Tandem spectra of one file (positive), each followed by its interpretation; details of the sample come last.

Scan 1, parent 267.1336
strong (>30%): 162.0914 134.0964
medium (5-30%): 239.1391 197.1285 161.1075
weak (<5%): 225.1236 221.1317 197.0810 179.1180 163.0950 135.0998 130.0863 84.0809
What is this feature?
C13H19N2O4+; most likely C13H18N2O4 as [M+H]+. No structure assigned. Class: Carboxylic acids and derivatives. Eluted at 3.0 min.
Peaks: 239.1391 C12H19N2O3+ (CO lost); 225.1236 C11H17N2O3+ (C2H2O lost); 197.1285 C10H17N2O2+ (C3H2O2 lost); 162.0914 C10H12NO+ (C3H7NO3 lost); 161.1075 C10H13N2+ (C3H6O4 lost); 134.0964 C9H12N+ (C4H7NO4 lost)
Structure candidates for C13H18N2O4 [M+H]+, most likely first: CC(=O)NC(CCCCn1cccc1C=O)C(=O)O (in silico) (0.19); something else (0.81)

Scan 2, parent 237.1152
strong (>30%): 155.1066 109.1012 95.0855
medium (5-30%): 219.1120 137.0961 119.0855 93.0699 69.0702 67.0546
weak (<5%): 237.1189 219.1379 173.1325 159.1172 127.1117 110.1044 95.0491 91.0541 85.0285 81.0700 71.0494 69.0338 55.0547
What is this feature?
C10H21O4S+; most likely C10H20O4S as [M+H]+. No structure assigned. Class: Hydroxy acids and derivatives. Eluted at 3.0 min.
Peaks: 155.1066 C9H15O2+ (CH6O2S lost); 137.0961 C9H13O+ (CH8O3S lost); 119.0855 C9H11+ (CH10O4S lost); 109.1012 C8H13+ (C2H8O4S lost); 95.0855 C7H11+ (C3H10O4S lost); 93.0699 C7H9+ (C3H12O4S lost); 81.0700 C6H9+ (C4H12O4S lost); 69.0702 C5H9+ (C5H12O4S lost); 67.0546 C5H7+ (C5H14O4S lost)
Structure candidates for C10H20O4S [M+H]+, most likely first: C[S+]([O-])CCCCCCC(O)CC(=O)O (in silico) (0.07); C[S+]([O-])CCCCCC(O)CCC(=O)O (in silico) (0.04); something else (0.89)

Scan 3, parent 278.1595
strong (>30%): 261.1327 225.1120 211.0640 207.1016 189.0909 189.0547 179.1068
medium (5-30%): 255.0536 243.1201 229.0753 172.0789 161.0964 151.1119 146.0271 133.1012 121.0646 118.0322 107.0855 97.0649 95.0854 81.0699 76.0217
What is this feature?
C12H24NO6+; most likely C12H20O6 as [M+NH4]+. No structure assigned. Eluted at 3.0 min.
Peaks: 261.1327 C12H21O6+ (NH3 lost); 225.1120 C12H17O4+ (2 H2O + NH3 lost); 207.1016 C12H15O3+ (H9NO3 lost); 189.0909 C12H13O2+ (H11NO4 lost); 179.1068 C11H15O2+ (CH9NO4 lost); 161.0964 C11H13O+ (CH11NO5 lost); 151.1119 C10H15O+ (C2H9NO5 lost); 133.1012 C10H13+ (C2H11NO6 lost); 121.0646 C8H9O+ (C4H15NO5 lost); 107.0855 C8H11+ (C4H13NO6 lost); 97.0649 C6H9O+ (C6H15NO5 lost); 95.0854 C7H11+ (C5H13NO6 lost); 81.0699 C6H9+ (C6H15NO6 lost)

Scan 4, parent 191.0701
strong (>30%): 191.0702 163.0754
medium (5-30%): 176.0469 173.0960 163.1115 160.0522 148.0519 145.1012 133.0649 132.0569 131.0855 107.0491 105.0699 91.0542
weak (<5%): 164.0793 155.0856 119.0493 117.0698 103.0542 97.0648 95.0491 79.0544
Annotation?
Ion formula C11H11O3+; adduct and structure open. Eluted at 3.0 min.
Peaks: 191.0702 C11H11O3+ (precursor); 176.0469 C10H8O3+•; 163.0754 C10H11O2+ (CO lost); 160.0522 C10H8O2+•; 148.0519 C9H8O2+•; 133.0649 C9H9O+ (C2H2O2 lost); 119.0493 C8H7O+ (C3H4O2 lost); 117.0698 C9H9+ (C2H2O3 lost); 107.0491 C7H7O+ (C4H4O2 lost); 105.0699 C8H9+ (C3H2O3 lost); 103.0542 C8H7+ (C3H4O3 lost); 95.0491 C6H7O+ (C5H4O2 lost); 91.0542 C7H7+ (C4H4O3 lost); 79.0544 C6H7+ (C5H4O3 lost)

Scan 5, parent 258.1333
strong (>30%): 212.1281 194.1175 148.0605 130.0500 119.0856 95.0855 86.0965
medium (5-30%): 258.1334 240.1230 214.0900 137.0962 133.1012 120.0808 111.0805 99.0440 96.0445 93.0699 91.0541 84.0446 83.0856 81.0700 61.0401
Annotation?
C12H20NO5+; most likely C12H19NO5 as [M+H]+. No structure assigned. Class: Carboxylic acids and derivatives. Eluted at 3.0 min.
Peaks: 258.1334 C12H20NO5+ (precursor); 240.1230 C12H18NO4+ (H2O lost); 212.1281 C11H18NO3+ (CH2O2 lost); 194.1175 C11H16NO2+ (CH2O2 + H2O lost); 148.0605 C5H10NO4+ (C7H10O lost); 137.0962 C9H13O+ (C3H7NO4 lost); 133.1012 C10H13+ (C2H7NO5 lost); 130.0500 C5H8NO3+ (C7H12O2 lost); 120.0808 C8H10N+ (C4H10O5 lost); 119.0856 C9H11+ (C3H9NO5 lost); 111.0805 C7H11O+ (C5H9NO4 lost); 99.0440 C5H7O2+ (C7H13NO3 lost); 96.0445 C5H6NO+ (C7H14O4 lost); 95.0855 C7H11+ (C5H9NO5 lost); 93.0699 C7H9+ (C5H11NO5 lost); 91.0541 C7H7+ (C5H13NO5 lost); 86.0965 C5H12N+ (C7H8O5 lost); 84.0446 C4H6NO+ (C8H14O4 lost); 83.0856 C6H11+ (C6H9NO5 lost); 81.0700 C6H9+ (C6H11NO5 lost)
Structure candidates for C12H19NO5 [M+H]+, most likely first: 2-[[(E)-hept-2-enoyl]amino]pentanedioic acid, CCCCC=CC(=O)NC(CCC(=O)O)C(=O)O (0.18); CCC(C)C(NC(=O)CC=CCC(=O)O)C(=O)O (in silico) (0.03); something else (0.79)

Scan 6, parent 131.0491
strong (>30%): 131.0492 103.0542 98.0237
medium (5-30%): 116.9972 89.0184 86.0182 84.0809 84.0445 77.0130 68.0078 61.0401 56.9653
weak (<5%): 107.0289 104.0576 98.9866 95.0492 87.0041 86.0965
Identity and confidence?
Ion formula C9H7O+; adduct and structure open. Eluted at 3.0 min.
Peaks: 131.0492 C9H7O+ (precursor); 103.0542 C8H7+ (CO lost)
Structure candidates, most likely first: Indenone, O=C1C=Cc2ccccc21 as [M+H]+ (0.05); Cinnamic acid, O=C(O)C=Cc1ccccc1 as [M+H-H2O]+ (0.05); something else (0.90)

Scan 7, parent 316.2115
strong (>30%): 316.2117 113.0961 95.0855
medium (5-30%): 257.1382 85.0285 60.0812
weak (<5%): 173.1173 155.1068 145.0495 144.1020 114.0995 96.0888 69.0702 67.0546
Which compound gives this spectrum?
C16H30NO5+; most likely C16H29NO5 as [M+H]+. No structure assigned. Eluted at 3.0 min.
Peaks: 316.2117 C16H30NO5+ (precursor); 257.1382 C13H21O5+ (C3H9N lost); 144.1020 C7H14NO2+ (C9H16O3 lost); 113.0961 C7H13O+; 95.0855 C7H11+; 85.0285 C4H5O2+; 60.0812 C3H10N+

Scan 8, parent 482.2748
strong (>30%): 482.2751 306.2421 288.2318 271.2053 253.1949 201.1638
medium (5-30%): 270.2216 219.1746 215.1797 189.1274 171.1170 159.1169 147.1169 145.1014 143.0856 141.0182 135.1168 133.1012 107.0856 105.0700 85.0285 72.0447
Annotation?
Ion formula C25H40NO8+; adduct and structure open. Class: Steroids and steroid derivatives. Eluted at 3.0 min.
Peaks: 482.2751 C25H40NO8+ (precursor); 306.2421 C19H32NO2+ (C6H8O6 lost); 288.2318 C19H30NO+ (C6H10O7 lost); 271.2053 C19H27O+; 270.2216 C19H28N+; 253.1949 C19H25+; 219.1746 C15H23O+; 215.1797 C16H23+; 201.1638 C15H21+; 189.1274 C13H17O+; 171.1170 C13H15+; 159.1169 C12H15+; 147.1169 C11H15+; 145.1014 C11H13+; 143.0856 C11H11+; 141.0182 C6H5O4+; 135.1168 C10H15+; 133.1012 C10H13+; 107.0856 C8H11+; 105.0700 C8H9+; 85.0285 C4H5O2+; 72.0447 C3H6NO+

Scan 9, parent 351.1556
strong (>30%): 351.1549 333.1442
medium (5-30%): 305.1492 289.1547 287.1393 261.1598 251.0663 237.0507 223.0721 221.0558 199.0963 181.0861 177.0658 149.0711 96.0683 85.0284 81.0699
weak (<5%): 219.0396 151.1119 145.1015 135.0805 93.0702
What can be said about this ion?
Ion formula C17H23N2O6+; adduct and structure open. Eluted at 3.0 min.
Peaks: 351.1549 C17H23N2O6+ (precursor); 333.1442 C17H21N2O5+ (H2O lost); 305.1492 C16H21N2O4+ (CH2O2 lost); 289.1547 C16H21N2O3+ (CH2O3 lost); 287.1393 C16H19N2O3+ (CH2O2 + H2O lost); 261.1598 C15H21N2O2+ (C2H2O4 lost); 251.0663 C11H11N2O5+ (C6H12O lost); 237.0507 C10H9N2O5+ (C7H14O lost); 223.0721 C10H11N2O4+ (C7H12O2 lost); 221.0558 C10H9N2O4+ (C7H14O2 lost); 219.0396 C10H7N2O4+ (C7H16O2 lost); 199.0963 C10H15O4+ (C7H8N2O2 lost); 181.0861 C10H13O3+ (C7H10N2O3 lost); 177.0658 C9H9N2O2+ (C8H14O4 lost); 151.1119 C10H15O+; 149.0711 C8H9N2O+; 145.1015 C11H13+; 135.0805 C9H11O+; 93.0702 C7H9+; 85.0284 C4H5O2+; 81.0699 C6H9+

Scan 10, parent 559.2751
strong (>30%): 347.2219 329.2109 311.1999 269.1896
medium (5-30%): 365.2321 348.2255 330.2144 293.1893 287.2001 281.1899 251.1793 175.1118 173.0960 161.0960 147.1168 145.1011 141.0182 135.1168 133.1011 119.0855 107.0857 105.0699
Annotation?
C27H43O12+; most likely C27H42O12 as [M+H]+. No structure assigned. Class: Steroids and steroid derivatives. Eluted at 3.0 min.
Peaks: 365.2321 C21H33O5+ (C6H10O7 lost); 347.2219 C21H31O4+; 329.2109 C21H29O3+; 293.1893 C21H25O+; 287.2001 C19H27O2+; 281.1899 C20H25O+; 269.1896 C19H25O+; 251.1793 C19H23+; 175.1118 C12H15O+; 173.0960 C12H13O+; 161.0960 C11H13O+; 147.1168 C11H15+; 145.1011 C11H13+; 141.0182 C6H5O4+; 135.1168 C10H15+; 133.1011 C10H13+; 119.0855 C9H11+; 107.0857 C8H11+; 105.0699 C8H9+

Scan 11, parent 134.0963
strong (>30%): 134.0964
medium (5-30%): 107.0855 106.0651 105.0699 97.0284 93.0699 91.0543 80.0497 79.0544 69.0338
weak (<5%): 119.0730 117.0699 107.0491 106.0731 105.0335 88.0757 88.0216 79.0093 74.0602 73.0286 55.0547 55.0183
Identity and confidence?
Ion formula C9H12N+; adduct and structure open. Eluted at 3.1 min.
Peaks: 134.0964 C9H12N+ (precursor); 119.0730 C8H9N+•; 117.0699 C9H9+ (NH3 lost); 107.0855 C8H11+ (HCN lost); 106.0651 C7H8N+ (C2H4 lost); 105.0699 C8H9+ (CH3N lost); 93.0699 C7H9+ (C2H3N lost); 91.0543 C7H7+ (C2H5N lost); 80.0497 C5H6N+ (C4H6 lost); 79.0544 C6H7+ (C3H5N lost); 55.0547 C4H7+ (C5H5N lost)

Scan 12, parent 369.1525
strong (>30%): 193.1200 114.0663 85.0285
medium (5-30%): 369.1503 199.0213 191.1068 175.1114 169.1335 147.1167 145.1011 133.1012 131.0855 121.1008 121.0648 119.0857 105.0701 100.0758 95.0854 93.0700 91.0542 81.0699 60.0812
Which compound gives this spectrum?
C16H26NaO8+; most likely C16H26O8 as [M+Na]+. No structure assigned. Eluted at 3.1 min.
Peaks: 369.1503 C16H26NaO8+ (precursor); 199.0213 C6H8NaO6+ (C10H18O2 lost); 193.1200 C10H18NaO2+ (C6H8O6 lost); 191.1068 C12H15O2+ (C4H11NaO6 lost); 175.1114 C12H15O+ (C4H11NaO7 lost); 147.1167 C11H15+; 145.1011 C11H13+; 133.1012 C10H13+; 131.0855 C10H11+; 121.1008 C9H13+; 121.0648 C8H9O+; 119.0857 C9H11+; 105.0701 C8H9+; 95.0854 C7H11+; 93.0700 C7H9+; 91.0542 C7H7+; 85.0285 C4H5O2+; 81.0699 C6H9+

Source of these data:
Organism or sample type: Homo sapiens
Mass spectrometer: Q Exactive
Run details: clinical group: no diabetes, overweight; material: urine; method: C18 RP-UHPLC, positive mode, Q Exactive
Study: IIN - Seed Urine Data
